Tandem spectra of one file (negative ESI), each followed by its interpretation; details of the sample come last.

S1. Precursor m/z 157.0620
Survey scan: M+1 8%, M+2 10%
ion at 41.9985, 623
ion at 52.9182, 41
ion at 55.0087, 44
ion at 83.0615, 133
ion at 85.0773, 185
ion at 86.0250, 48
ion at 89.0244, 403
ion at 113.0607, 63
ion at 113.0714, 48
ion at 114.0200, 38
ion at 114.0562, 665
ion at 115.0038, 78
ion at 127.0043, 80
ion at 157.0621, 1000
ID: Assigned ions: 114.0562 C5H8NO2-, 41.9985 CNO-. Ion C6H9N2O3-, likely [M-H]- of C6H10N2O3; structure open. Class: Carboxylic acids and derivatives. (p = 0.97). Eluted at 1.8 min. Collision energy 30.
Candidates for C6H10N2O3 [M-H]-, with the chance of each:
6-methyl-2-oxo-1,3-diazinane-4-carboxylic acid, CC1CC(C(=O)O)NC(=O)N1, p=16%
2-oxo-1,3-diazepane-4-carboxylic acid, O=C1NCCCC(C(=O)O)N1, p=12%
NCCCC1NC(=O)OC1=O (in silico), p=4%
other, p=68%

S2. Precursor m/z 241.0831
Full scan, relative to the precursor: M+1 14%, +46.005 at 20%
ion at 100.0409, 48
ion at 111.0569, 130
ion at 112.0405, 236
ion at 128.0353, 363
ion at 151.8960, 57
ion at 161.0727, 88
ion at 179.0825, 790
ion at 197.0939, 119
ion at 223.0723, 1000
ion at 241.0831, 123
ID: Fragments: 223.0723 C10H11N2O4-, 179.0825 C9H11N2O2-. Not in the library, but it fragments like Val-Glu (CC(C)C(N)C(=O)NC(CCC(=O)O)C(=O)O) offset by -4.0313 = -H4. So [M-H]- of C10H14N2O5. The formula is firmer than the structure. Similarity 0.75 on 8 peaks. Eluted at 1.8 min. Collision energy 30.

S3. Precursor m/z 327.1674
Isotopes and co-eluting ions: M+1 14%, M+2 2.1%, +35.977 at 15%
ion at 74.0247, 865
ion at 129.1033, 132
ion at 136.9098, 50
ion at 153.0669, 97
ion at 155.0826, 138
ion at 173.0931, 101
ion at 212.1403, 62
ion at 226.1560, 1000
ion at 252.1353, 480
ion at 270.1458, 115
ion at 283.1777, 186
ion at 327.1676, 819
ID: Peaks explained: 252.1353 C12H18N3O3-, 226.1560 C11H20N3O2-, 74.0247 C2H4NO2-. Ion formula C14H23N4O5-; adduct and structure open. Class: Polypeptides. (p = 1.00). Eluted at 1.9 min. Collision energy 30.

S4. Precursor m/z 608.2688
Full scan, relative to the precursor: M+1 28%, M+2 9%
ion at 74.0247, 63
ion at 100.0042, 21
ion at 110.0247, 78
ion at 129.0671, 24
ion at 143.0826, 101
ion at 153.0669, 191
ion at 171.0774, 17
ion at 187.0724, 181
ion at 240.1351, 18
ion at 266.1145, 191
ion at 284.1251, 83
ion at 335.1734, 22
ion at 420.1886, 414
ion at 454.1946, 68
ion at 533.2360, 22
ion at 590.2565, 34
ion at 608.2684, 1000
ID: Main product ions: 266.1145 C12H16N3O4-, 153.0669 C7H9N2O2-. Ion formula C26H38N7O10-; adduct and structure open. (p = 0.98). Eluted at 1.9 min. Collision energy 30.

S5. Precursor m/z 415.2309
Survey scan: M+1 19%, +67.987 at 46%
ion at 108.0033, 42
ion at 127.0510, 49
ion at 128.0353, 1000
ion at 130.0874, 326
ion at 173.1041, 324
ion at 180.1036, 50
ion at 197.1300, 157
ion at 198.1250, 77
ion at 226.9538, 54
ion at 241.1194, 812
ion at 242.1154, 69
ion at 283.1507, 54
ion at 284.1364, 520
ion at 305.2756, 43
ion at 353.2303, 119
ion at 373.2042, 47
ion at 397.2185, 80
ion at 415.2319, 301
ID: Fragments: 284.1364 C11H18N5O4-, 241.1194 C11H17N2O4-, 197.1300 C10H17N2O2-, 173.1041 C6H13N4O2-, 130.0874 C6H12NO2-, 128.0353 C5H6NO3-. Ion formula C17H31N6O6-; adduct and structure open. (p = 1.00). Eluted at 1.9 min. Collision energy 30.

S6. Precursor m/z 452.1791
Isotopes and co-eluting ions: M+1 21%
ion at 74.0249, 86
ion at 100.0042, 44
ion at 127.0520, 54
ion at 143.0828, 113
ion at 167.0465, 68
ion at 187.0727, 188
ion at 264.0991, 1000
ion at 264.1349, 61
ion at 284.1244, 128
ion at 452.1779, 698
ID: Peaks explained: 264.0991 C12H14N3O4-, 187.0727 C7H11N2O4-. Ion C19H26N5O8-, likely [M-H]- of C19H27N5O8; structure open. Class: Polypeptides. (p = 0.99). Eluted at 1.9 min. Collision energy 30.
Candidates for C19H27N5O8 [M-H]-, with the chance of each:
O=C(O)CNC(=O)C1CC(O)CN1C(=O)C1CCCN1C(=O)CNC(=O)C1CCC(=O)N1 (in silico), p=19%
other, p=81%

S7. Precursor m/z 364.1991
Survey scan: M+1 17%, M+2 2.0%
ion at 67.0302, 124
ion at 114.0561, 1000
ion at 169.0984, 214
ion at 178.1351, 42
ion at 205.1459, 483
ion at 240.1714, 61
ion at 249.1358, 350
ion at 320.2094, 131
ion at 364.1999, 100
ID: Fragments: 205.1459 C11H17N4-, 114.0561 C5H8NO2-. Ion formula C17H26N5O4-; adduct and structure open. (p = 1.00). Eluted at 1.9 min. Collision energy 30.

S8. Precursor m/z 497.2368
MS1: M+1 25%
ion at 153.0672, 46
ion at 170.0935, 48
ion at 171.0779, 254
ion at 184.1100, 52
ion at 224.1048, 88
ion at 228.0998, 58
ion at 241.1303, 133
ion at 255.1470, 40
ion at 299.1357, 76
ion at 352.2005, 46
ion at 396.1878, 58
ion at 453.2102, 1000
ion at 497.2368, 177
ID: Peaks explained: 453.2102 C19H29N6O7-, 241.1303 C10H17N4O3-, 224.1048 C10H14N3O3-, 171.0779 C7H11N2O3-. Ion C21H33N6O8-, likely [M-H]- of C21H34N6O8; structure open. Class: Polypeptides. (p = 0.99). Eluted at 2.0 min. Collision energy 30.

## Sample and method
Species: Lacticaseibacillus casei
Instrument: Thermo Orbitrap Exploris 120
Medium: MRS
Method: negative ion mode, reversed phase
Material: bacterial cells
Time: 2 hours
Dose: 1.5 mM
Genotype: evolved strain
Treatment: hydrogen peroxide oxidative stress
Project: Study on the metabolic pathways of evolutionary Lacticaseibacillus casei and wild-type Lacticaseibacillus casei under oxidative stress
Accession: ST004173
